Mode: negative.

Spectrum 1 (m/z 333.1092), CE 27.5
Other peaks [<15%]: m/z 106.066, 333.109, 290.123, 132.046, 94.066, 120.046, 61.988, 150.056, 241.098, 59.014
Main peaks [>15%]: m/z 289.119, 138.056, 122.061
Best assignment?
Ion C16H17N2O6-, likely [M-H]- of C16H18N2O6; structure open.

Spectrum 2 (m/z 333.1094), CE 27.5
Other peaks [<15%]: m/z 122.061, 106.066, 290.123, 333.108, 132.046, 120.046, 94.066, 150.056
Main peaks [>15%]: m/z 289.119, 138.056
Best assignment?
Ion C16H17N2O6-, likely [M-H]- of C16H18N2O6; structure open.

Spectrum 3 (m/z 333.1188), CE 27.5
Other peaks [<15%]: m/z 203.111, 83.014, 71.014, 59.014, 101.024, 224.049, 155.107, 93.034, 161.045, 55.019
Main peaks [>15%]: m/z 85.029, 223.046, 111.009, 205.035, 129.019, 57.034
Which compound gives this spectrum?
Ion C14H21O9-, likely [M-H]- of C14H22O9; structure open.

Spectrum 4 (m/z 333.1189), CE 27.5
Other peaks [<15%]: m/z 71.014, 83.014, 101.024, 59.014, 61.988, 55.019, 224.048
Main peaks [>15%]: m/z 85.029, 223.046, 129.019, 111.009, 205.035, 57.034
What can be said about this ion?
The ion is C14H21O9-.

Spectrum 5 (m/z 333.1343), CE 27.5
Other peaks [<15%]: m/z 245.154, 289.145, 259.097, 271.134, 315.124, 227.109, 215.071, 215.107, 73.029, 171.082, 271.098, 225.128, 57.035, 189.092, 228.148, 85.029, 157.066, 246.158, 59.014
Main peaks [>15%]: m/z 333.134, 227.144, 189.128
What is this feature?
The ion is C18H21O6-.

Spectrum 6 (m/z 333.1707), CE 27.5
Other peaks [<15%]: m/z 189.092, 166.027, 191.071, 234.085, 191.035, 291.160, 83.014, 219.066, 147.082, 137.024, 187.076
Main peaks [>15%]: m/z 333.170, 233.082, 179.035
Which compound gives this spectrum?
The ion is C19H25O5-.

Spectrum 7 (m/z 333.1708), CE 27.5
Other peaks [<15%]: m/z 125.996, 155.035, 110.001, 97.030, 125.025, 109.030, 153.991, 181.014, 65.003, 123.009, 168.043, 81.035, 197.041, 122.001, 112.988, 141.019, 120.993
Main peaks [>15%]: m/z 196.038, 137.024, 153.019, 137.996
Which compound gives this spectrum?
The ion is C19H25O5-.

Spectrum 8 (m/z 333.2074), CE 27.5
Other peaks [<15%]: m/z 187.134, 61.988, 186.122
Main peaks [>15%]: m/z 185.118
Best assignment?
Ion C20H29O4-, likely [M-H]- of C20H30O4; structure open.

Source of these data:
Study organism: Zanthoxylum armatum
Acquired on: Q Exactive
Dataset: Reference metabolome of Zanthoxylum armatum, several tissues, redundant spectra removed
